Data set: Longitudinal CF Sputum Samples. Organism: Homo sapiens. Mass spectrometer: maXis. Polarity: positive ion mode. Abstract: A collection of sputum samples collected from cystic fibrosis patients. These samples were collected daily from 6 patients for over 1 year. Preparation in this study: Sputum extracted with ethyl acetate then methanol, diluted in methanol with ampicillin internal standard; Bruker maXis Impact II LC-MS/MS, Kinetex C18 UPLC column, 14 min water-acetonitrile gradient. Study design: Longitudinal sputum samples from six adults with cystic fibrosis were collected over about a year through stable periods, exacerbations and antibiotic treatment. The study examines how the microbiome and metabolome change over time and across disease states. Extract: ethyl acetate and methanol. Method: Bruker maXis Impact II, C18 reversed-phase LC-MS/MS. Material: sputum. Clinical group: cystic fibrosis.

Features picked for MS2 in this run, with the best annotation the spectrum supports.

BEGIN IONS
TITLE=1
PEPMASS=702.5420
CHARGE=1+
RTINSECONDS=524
563.5364 52 C37H71O3+
562.5228 19
561.5215 67 C37H69O3+
365.2563 21
364.2599 165
340.2914 233
339.2889 999
337.2698 26
314.2776 21
313.2722 87 C19H37O3+
308.2962 37
279.2658 107 C19H35O+
267.2860 18
266.2830 64 C18H36N+
265.2528 56
186.0751 19
185.0772 37
184.0722 945
163.1475 26
155.0085 18
149.1327 27
135.1177 20
124.9982 19
111.1161 29
109.1000 27
107.0821 20
97.0998 22
95.0845 23
END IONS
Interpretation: Ion formula C39H77NO7P+; adduct and structure open. Class: Glycerophospholipids. Confidence 1.00.

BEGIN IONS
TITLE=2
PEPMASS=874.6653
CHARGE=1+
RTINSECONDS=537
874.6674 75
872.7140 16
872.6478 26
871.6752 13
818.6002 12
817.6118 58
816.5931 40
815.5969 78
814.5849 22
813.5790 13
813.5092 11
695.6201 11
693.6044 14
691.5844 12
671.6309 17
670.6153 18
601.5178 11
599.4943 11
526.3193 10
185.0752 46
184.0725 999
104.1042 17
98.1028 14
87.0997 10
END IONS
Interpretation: Level 3: PC O-44:7 | C52H92NO7P | [M+H]+.

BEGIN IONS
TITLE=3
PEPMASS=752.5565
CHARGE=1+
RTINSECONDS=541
752.5540 37 precursor
748.6132 38
697.4750 37
614.5556 27
613.5564 97
612.5334 26
611.5384 49 C41H71O3+
418.3045 32
393.2882 31
392.2925 70 C27H38NO+
390.2777 46 C27H36NO+
387.2826 36
386.2762 62 C21H41NO3P+
385.2707 55
364.2909 35
363.2889 179
362.2763 137
361.2720 443 C23H37O3+
340.2936 27
339.2914 51
337.2746 60
307.2980 68 C21H39O+
186.0781 45
185.0756 113
184.0724 999
159.1138 28
146.9812 30
109.0988 25
END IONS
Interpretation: Ion formula C43H79NO7P+; adduct and structure open. Class: Glycerophospholipids. Confidence 0.99.

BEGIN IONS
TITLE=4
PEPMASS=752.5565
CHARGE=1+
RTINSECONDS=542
749.6230 24
613.5535 116 C41H73O3+
612.5455 33
611.5435 54
393.2943 35
392.2912 98
390.2749 47
386.2746 27
385.2719 61 C25H37O3+
364.2887 46
363.2871 188 C23H39O3+
362.2764 118
361.2728 462 C23H37O3+
339.2894 124 C24H37N+•
337.2707 93 C21H37O3+
330.2775 40 C22H36NO+
307.2965 73 C21H39O+
294.3101 30
203.1780 67 C15H23+
186.0785 37
185.0758 86
184.0724 999
149.1305 25
146.9813 38
145.1006 26
133.0997 28
121.0999 26
107.0845 25
END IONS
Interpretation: Ion formula C43H79NO7P+; adduct and structure open. Class: Glycerophospholipids. Confidence 0.99.

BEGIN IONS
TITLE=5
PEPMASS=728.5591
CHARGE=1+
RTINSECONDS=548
726.5544 304
725.5565 390
668.4876 129
667.4868 428
666.4810 868 C38H69NO6P+ loss of C3H10O
589.5537 171 C39H73O3+
588.5400 59 C35H75NO3P+
587.5383 115 C39H71O3+
585.5234 44 C39H69O3+
544.4936 66
543.4933 300
542.4891 747 C36H64NO2+
392.2905 148
390.2755 131
365.3027 45 C23H41O3+
364.2884 71
363.2880 206 C23H39O3+
341.2954 48
340.2909 131
339.2888 999
338.2792 98
337.2734 386
313.2785 40
307.2967 87 C21H39O+
265.2525 63
184.0729 313
149.1308 52 C11H17+
146.9790 163
END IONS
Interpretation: Ion formula C41H79NO7P+; adduct and structure open. Class: Glycerophospholipids. Confidence 1.00.

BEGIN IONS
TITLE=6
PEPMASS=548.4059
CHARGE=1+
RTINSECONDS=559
548.4065 224 precursor
530.3959 131 C29H57NO5P+ loss of H2O
503.3360 58
491.3442 50 C26H52O6P+ loss of C3H7N
474.3721 117
471.2182 60
395.4409 78
395.3882 53
394.4736 73
394.4094 257
377.4007 243
376.3930 999 C26H50N+
365.3031 47 C23H41O3+
359.3753 76
282.2794 61
233.1228 55
196.2033 84 C13H26N+
186.0827 103
185.0803 359
184.0754 156
180.0920 78
175.1456 63 C13H19+
167.0710 84
148.1185 77
137.0582 76 C8H9O2+
126.0544 65 C6H8NO2+
END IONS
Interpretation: Ion formula probably C29H59NO6P+. Confidence 0.83.

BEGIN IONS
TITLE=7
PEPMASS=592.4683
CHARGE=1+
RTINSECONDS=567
592.4695 752 precursor
590.4455 48
575.4594 20
574.5024 20
574.4531 21
531.3540 30
530.3956 21
519.8605 17
286.1399 18
281.2866 17
249.1176 19
240.1008 17
239.0868 18
229.1389 23
206.9913 18
185.0759 91
184.1365 20
184.0721 790
181.0235 32
166.0684 37
125.0250 21
124.9972 51
111.1162 31
105.1091 75
104.1056 999 C5H14NO+
98.9846 57
97.0997 19
86.0942 94
END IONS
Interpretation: [M+H]+ of LPC O-24:1, C32H66NO6P. Confidence 0.90.

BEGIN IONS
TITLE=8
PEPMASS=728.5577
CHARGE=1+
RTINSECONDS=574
726.5621 58
725.5550 130
667.4830 118
666.4791 245 C38H69NO6P+ loss of C3H10O
589.5521 152 C39H73O3+
588.5433 47 C35H75NO3P+
587.5433 152
585.5251 99
543.4881 114
542.4901 245 C36H64NO2+
392.2932 176 C27H38NO+
390.2749 114
365.2996 44 C23H41O3+
364.2624 39
363.2904 77
341.2944 49
340.2935 188
339.2887 999
338.2774 168
337.2729 637 C21H37O3+
313.2713 42 C19H37O3+
308.2971 51
307.2976 118 C21H39O+
305.2827 56 C21H37O+
265.2492 51 C18H33O+
185.0763 72
184.0720 946
109.0984 39
END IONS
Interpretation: Ion formula C41H79NO7P+; adduct and structure open. Class: Glycerophospholipids. Confidence 1.00.

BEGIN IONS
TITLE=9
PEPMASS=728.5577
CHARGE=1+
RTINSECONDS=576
726.5603 75
725.5603 81
667.4810 100
666.4819 175 C38H69NO6P+ loss of C3H10O
589.5506 123 C39H73O3+
588.5454 36
587.5347 119 C39H71O3+
586.5281 49
585.5232 99 C39H69O3+
543.4918 135
542.4888 214 C36H64NO2+
392.2924 186 C27H38NO+
390.2767 84 C27H36NO+
365.3030 44 C23H41O3+
363.2878 76 C23H39O3+
340.2947 180
339.2876 999 C21H39O3+
338.2715 120
337.2737 509 C24H35N+•
313.2689 47
307.2993 81
305.2830 39
265.2516 42 C18H33O+
247.2406 48 C18H31+
185.0734 65
184.0722 846
146.9808 43
109.0991 68
END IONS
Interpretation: Ion formula C41H79NO7P+; adduct and structure open. Class: Glycerophospholipids. Confidence 1.00.

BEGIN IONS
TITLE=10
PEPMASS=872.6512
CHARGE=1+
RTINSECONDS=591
872.6470 138 precursor
870.6193 26
869.6271 16
868.6785 24
817.6089 59 C49H86O7P+ loss of CH6NNa
817.0699 20
816.5899 18
816.3868 16
815.5817 41 C47H85NaO7P+ loss of C3H7N
814.5778 35
813.6119 31
813.5700 43 C47H83NaO7P+ loss of C3H9N
689.5641 15
671.6703 15
611.5350 15
599.4850 17
527.3336 15
429.3176 18
369.1772 21
347.3289 16
260.1134 14
245.2188 19
185.0775 24
184.0722 999
169.0824 17
146.9789 43
97.0980 14
86.0929 37
END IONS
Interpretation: Ion formula C50H92NNaO7P+; adduct and structure open. Class: Glycerophospholipids. This ion alone may not settle the call. Confidence 0.92.

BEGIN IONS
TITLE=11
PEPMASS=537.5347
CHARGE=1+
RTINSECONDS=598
537.5331 55 precursor
480.2595 30
404.2851 46
341.1248 41
307.2209 57
300.3065 73
299.3047 180 C18H39N2O+
291.2154 49
289.0947 36
283.2786 150
282.2779 999 C18H36NO+
281.3013 49
259.1092 34
256.2562 52
255.2421 40
221.1150 50
219.2052 68 C11H27N2O2+
184.0695 36
END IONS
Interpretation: Likely formula C34H68N2O2 ([M+H]+, ion C34H69N2O2+). Class: Fatty Acyls. Confidence 0.93.
Candidates for C34H68N2O2 [M+H]+, with the chance of each: 0.52 N-[2-(hexadecanoylamino)ethyl]hexadecanamide, CCCCCCCCCCCCCCCC(=O)NCCNC(=O)CCCCCCCCCCCCCCC; 0.48 not listed

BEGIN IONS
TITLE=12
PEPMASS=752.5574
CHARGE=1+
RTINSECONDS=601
749.6263 51
748.6119 27
697.4785 73
615.5630 24
614.5590 48
613.5598 111
612.5343 41
611.5399 87
573.4858 51
551.5068 34
392.2892 50
389.3027 176 C25H41O3+
365.2920 24
364.2900 21
364.2621 25
363.2892 177
362.2752 24
361.2741 105 C26H35N+•
359.2505 24
339.2895 75
337.2695 127 C21H37O3+
307.2972 46 C21H39O+
186.0805 23
185.0759 120
184.0728 999
164.0064 58
146.9800 55
107.0834 23
END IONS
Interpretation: Ion formula C43H79NO7P+; adduct and structure open. Class: Glycerophospholipids. Confidence 0.98.

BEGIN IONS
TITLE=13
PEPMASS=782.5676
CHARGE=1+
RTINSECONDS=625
782.5685 142 precursor
780.5530 32
724.5016 39
723.4938 88
721.4825 21
600.5023 36
599.5003 90 C39H67O4+
598.4904 12
597.4822 17
578.5203 19
577.5175 45
467.2537 10
389.3054 21
337.2735 15
185.0760 35
184.0725 999
146.9813 132 C2H5NaO4P+
124.9976 11
86.0947 16
END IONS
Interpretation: [M+Na]+ of C42H82NO8P. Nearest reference: PC 34:1; the fit is partial. Class: phosphatidylcholine.

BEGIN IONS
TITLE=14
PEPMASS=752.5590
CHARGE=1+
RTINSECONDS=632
750.5473 67
749.6185 61
697.4814 208
695.4638 288
613.5490 131 C41H73O3+
611.5308 52 C41H71O3+
573.4835 144 C37H65O4+
572.4609 59 C36H62NO4+
571.4699 235
551.5017 144
550.4958 49 C38H64NO+
549.4817 129 C35H65O4+
478.3262 63 C24H49NO6P+
441.2326 57
439.2238 51 C23H36O6P+
419.3038 48
392.2894 64
390.3089 69
389.3080 152
364.2607 64 C25H34NO+
363.2899 119 C26H37N+•
361.2771 62
339.2917 105
337.2722 98 C21H37O3+
185.0757 156
184.0723 999
164.0071 55
146.9804 391
END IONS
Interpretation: Ion formula C43H79NO7P+; adduct and structure open. Class: Glycerophospholipids. Confidence 0.91.

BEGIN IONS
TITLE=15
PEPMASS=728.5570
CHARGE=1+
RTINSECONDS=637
669.4484 19
668.5298 23
590.5567 19
589.5584 36
588.5373 16
587.5373 23
585.5292 18
545.4591 29
393.2959 27
392.2878 52 C20H43NO4P+
390.2784 38
361.2722 15
340.2938 45
339.2891 215 C24H37N+•
338.2718 54
337.2724 229 C21H37O3+
313.2687 15
307.3020 28
305.2847 15
294.3126 20
265.2521 35
185.0757 15
184.0720 999
146.9801 43
124.9979 16
121.1009 20
95.0834 20
86.0937 19
END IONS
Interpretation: Ion formula C41H79NO7P+; adduct and structure open. Class: Glycerophospholipids. Confidence 1.00.

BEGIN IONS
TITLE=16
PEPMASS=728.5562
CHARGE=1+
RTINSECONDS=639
726.5396 14
670.4489 14
669.4479 30
668.4896 20
589.5558 33
588.5399 14
587.5381 22
586.5297 15
585.5213 28
545.5134 14
545.4626 17
544.5129 15
524.4740 17
523.4658 19
392.2928 34
391.2753 18
390.2730 21
340.2914 33
339.2873 298 C21H39O3+
338.2762 43
337.2708 190 C21H37O3+
307.2962 26
265.2512 17
263.2341 18
184.0722 999
146.9808 28
123.1137 18
95.0821 14
END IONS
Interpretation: Ion formula C41H79NO7P+; adduct and structure open. Class: Glycerophospholipids. Confidence 1.00.

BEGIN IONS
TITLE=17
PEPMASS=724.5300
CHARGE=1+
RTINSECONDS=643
724.5322 71
721.6036 101
721.4987 49
681.4789 59 C39H70O7P+ loss of C2H5N
668.4958 64 C38H71NO6P+ loss of C3H4O
664.4737 116 C39H69O6P+•
587.5396 53
585.5132 109
583.5154 55 C36H72O3P+
544.5147 44
542.4855 58
540.4703 89
390.2702 63
362.2829 54 C26H36N+
361.2726 187 C23H37O3+
359.2762 44
339.2908 145 C24H37N+•
338.2759 56
337.2754 347 C24H35N+•
279.2723 42
261.2530 54
203.1784 77 C15H23+
186.0758 49
185.0766 91
184.0728 999
164.9915 47
164.0080 98
146.9803 79
END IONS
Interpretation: Ion formula C41H75NO7P+; adduct and structure open. Class: Glycerophospholipids. Confidence 0.94.

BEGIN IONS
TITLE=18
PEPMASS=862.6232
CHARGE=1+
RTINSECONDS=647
846.6245 28
845.6127 72
844.6113 187
683.5528 26
682.5569 35
539.5286 18
522.5156 19
521.5125 381
520.6411 18
520.5073 999 C34H66NO2+
504.4973 47
503.5000 43
502.4976 77 C34H64NO+
491.4947 20
490.5034 77
472.3374 17
283.2803 20
282.2756 115 C18H36NO+
265.2707 133
264.2680 660 C18H34N+
256.2549 26
252.2695 50
239.2417 18
185.0759 18
184.0724 81
143.0834 20
121.0984 16
119.0867 26
END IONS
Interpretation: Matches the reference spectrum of Hex2Cer 18:1;O2/16:0: C46H87NO13, ion [M+H]+. Compound class: dihexosylceramide.

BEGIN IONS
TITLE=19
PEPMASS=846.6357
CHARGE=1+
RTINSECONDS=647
846.6414 129
844.6127 84
808.0533 45
791.5976 46
790.5825 40
789.5638 151 C46H80NO7P+•
788.6328 45
788.5598 81
787.5442 129
785.5474 78
781.5628 36
780.5543 49
700.5517 58
664.4476 36
644.6353 45
643.6099 52
523.3076 73
399.0931 33
185.0711 75
184.0716 999
179.1803 52
164.9946 40
84.0842 60
END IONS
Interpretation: ether phosphatidylcholine; PC O-42:7; C50H88NO7P; [M+H]+.

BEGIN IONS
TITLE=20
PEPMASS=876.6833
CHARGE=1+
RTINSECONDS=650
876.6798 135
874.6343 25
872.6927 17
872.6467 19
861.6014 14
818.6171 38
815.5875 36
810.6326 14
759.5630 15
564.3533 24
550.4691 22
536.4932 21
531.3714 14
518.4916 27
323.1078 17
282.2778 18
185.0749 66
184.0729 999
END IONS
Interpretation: ether phosphatidylcholine; PC O-44:6; C52H94NO7P; [M+H]+.

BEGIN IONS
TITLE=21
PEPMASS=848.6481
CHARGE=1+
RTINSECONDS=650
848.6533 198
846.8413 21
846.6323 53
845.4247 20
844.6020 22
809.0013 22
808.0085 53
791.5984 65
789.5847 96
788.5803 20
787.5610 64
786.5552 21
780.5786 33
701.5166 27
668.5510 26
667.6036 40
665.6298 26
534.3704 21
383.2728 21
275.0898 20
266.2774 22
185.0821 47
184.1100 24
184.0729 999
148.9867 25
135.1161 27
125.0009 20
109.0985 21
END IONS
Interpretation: Lipid: PC O-42:6 (C50H90NO7P, [M+H]+).

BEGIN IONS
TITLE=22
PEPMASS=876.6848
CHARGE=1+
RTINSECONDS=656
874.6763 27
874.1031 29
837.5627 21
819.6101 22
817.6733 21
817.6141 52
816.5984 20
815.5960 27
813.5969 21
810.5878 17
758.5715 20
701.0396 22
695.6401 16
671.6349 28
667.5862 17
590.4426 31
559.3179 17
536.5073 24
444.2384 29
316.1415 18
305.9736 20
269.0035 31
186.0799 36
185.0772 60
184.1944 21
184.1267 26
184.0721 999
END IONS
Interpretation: Lipid: PC O-44:6 (C52H94NO7P, [M+H]+). Sum composition; the individual chains are not resolved.
